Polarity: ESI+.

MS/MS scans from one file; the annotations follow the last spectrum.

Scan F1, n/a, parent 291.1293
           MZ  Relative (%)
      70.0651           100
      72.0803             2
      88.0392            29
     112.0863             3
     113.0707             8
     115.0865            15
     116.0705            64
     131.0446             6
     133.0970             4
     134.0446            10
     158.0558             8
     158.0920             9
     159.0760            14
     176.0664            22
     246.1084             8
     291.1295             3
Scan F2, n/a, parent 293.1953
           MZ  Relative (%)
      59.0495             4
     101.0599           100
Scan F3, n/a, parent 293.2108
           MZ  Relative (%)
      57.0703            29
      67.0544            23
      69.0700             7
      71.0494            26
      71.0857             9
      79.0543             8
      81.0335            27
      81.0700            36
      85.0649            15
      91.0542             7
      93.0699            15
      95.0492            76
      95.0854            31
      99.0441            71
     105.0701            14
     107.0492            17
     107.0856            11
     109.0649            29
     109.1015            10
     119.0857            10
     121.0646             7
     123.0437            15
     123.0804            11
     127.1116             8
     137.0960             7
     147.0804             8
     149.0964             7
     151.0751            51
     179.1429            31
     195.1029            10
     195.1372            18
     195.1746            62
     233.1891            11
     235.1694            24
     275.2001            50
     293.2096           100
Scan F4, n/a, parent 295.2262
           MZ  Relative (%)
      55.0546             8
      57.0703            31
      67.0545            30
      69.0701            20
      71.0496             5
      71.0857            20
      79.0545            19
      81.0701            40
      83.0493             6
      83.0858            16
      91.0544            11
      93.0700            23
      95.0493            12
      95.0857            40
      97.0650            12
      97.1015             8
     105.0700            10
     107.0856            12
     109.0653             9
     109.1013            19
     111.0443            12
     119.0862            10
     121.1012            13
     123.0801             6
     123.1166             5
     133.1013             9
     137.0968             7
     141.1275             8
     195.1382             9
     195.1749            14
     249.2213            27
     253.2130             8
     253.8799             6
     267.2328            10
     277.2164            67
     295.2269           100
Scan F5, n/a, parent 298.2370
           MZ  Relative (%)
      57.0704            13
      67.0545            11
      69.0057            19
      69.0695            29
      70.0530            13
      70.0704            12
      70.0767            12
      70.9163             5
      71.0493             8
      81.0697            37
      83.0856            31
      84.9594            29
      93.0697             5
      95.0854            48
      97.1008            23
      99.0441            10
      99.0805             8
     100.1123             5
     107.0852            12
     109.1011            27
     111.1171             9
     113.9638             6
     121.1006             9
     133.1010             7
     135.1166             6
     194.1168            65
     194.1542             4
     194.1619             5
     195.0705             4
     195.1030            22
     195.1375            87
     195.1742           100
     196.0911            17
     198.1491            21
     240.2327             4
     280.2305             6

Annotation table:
F1 (291.1293): [M+H]+, C10H18N4O6, N=C(NCCCC(N)C(=O)O)NC(CC(=O)O)C(=O)O, Argininosuccinic acid [level 2].
Fragment ions: 70.0651 C4H8N+ | 72.0803 C4H10N+ | 88.0392 C3H6NO2+ | 112.0863 C5H10N3+ loss of C5H9NO6 | 113.0707 C5H9N2O+ loss of C5H10N2O5 | 115.0865 C5H11N2O+ loss of C5H8N2O5 | 116.0705 C5H10NO2+ (*CCCC(N)C(=O)O) | 131.0446 C4H7N2O3+ loss of C6H12N2O3 | 133.0970 C5H13N2O2+ (*NCCCC(N)C(=O)O) | 134.0446 C4H8NO4+ (*NC(CC(=O)O)C(=O)O) | 158.0558 C5H8N3O3+ loss of C5H11NO3 | 159.0760 C6H11N2O3+ loss of C4H8N2O3 | 176.0664 C5H10N3O4+ (*NC(=N)NC(CC(=O)O)C(=O)O) | 246.1084 C9H16N3O5+ loss of CH3NO | 291.1295 C10H19N4O6+ precursor
F2 (293.1953): C14H29O6+; most likely C14H28O6 as [M+H]+. No structure assigned.
Fragment ions: 59.0495 C3H7O+ | 101.0599 C5H9O2+ loss of C9H20O4
F3 (293.2108): Ion formula C18H29O3+; adduct and structure open.
Fragment ions: 57.0703 C4H9+ | 67.0544 C5H7+ | 69.0700 C5H9+ | 71.0494 C4H7O+ | 71.0857 C5H11+ | 79.0543 C6H7+ | 81.0335 C5H5O+ | 81.0700 C6H9+ | 85.0649 C5H9O+ | 91.0542 C7H7+ | 93.0699 C7H9+ | 95.0492 C6H7O+ loss of C12H22O2 | 95.0854 C7H11+ loss of C11H18O3 | 99.0441 C5H7O2+ loss of C13H22O | 105.0701 C8H9+ loss of C10H20O3 | 107.0492 C7H7O+ loss of C11H22O2 | 107.0856 C8H11+ loss of C10H18O3 | 109.0649 C7H9O+ loss of C11H20O2 | 109.1015 C8H13+ loss of C10H16O3 | 119.0857 C9H11+ loss of C9H18O3 | 121.0646 C8H9O+ loss of C10H20O2 | 123.0437 C7H7O2+ loss of C11H22O | 123.0804 C8H11O+ loss of C10H18O2 | 127.1116 C8H15O+ loss of C10H14O2 | 137.0960 C9H13O+ loss of C9H16O2 | 147.0804 C10H11O+ loss of C8H18O2 | 149.0964 C10H13O+ loss of C8H16O2 | 151.0751 C9H11O2+ loss of C9H18O | 179.1429 C12H19O+ loss of C6H10O2 | 195.1372 C12H19O2+ loss of C6H10O | 195.1746 C13H23O+ loss of C5H6O2 | 233.1891 C16H25O+ loss of C2H4O2 | 235.1694 C15H23O2+ loss of C3H6O | 275.2001 C18H27O2+ loss of H2O | 293.2096 C18H29O3+ precursor
F4 (295.2262): Ion formula C18H31O3+; adduct and structure open.
Fragment ions: 55.0546 C4H7+ | 57.0703 C4H9+ | 67.0545 C5H7+ | 69.0701 C5H9+ | 71.0496 C4H7O+ | 71.0857 C5H11+ | 79.0545 C6H7+ | 81.0701 C6H9+ | 83.0493 C5H7O+ | 83.0858 C6H11+ | 91.0544 C7H7+ | 93.0700 C7H9+ | 95.0493 C6H7O+ | 95.0857 C7H11+ | 97.0650 C6H9O+ loss of C12H22O2 | 97.1015 C7H13+ loss of C11H18O3 | 105.0700 C8H9+ loss of C10H22O3 | 107.0856 C8H11+ loss of C10H20O3 | 109.0653 C7H9O+ loss of C11H22O2 | 109.1013 C8H13+ loss of C10H18O3 | 111.0443 C6H7O2+ loss of C12H24O | 119.0862 C9H11+ loss of C9H20O3 | 121.1012 C9H13+ loss of C9H18O3 | 123.0801 C8H11O+ loss of C10H20O2 | 123.1166 C9H15+ loss of C9H16O3 | 133.1013 C10H13+ loss of C8H18O3 | 137.0968 C9H13O+ loss of C9H18O2 | 141.1275 C9H17O+ loss of C9H14O2 | 195.1382 C12H19O2+ loss of C6H12O | 195.1749 C13H23O+ loss of C5H8O2 | 249.2213 C17H29O+ loss of CH2O2 | 267.2328 C17H31O2+ loss of CO | 277.2164 C18H29O2+ loss of H2O | 295.2269 C18H31O3+ precursor
F5 (298.2370): Ion formula C17H32NO3+; adduct and structure open.
Fragment ions: 57.0704 C4H9+ | 67.0545 C5H7+ | 69.0695 C5H9+ | 71.0493 C4H7O+ | 81.0697 C6H9+ | 83.0856 C6H11+ | 93.0697 C7H9+ | 95.0854 C7H11+ | 97.1008 C7H13+ | 99.0441 C5H7O2+ loss of C12H25NO | 99.0805 C6H11O+ loss of C11H21NO2 | 100.1123 C6H14N+ loss of C11H18O3 | 107.0852 C8H11+ loss of C9H21NO3 | 109.1011 C8H13+ loss of C9H19NO3 | 111.1171 C8H15+ loss of C9H17NO3 | 121.1006 C9H13+ loss of C8H19NO3 | 133.1010 C10H13+ loss of C7H19NO3 | 135.1166 C10H15+ loss of C7H17NO3 | 194.1542 C12H20NO+ loss of C5H12O2 | 195.1375 C12H19O2+ loss of C5H13NO | 195.1742 C13H23O+ loss of C4H9NO2 | 198.1491 C11H20NO2+ loss of C6H12O | 240.2327 C15H30NO+ loss of C2H2O2
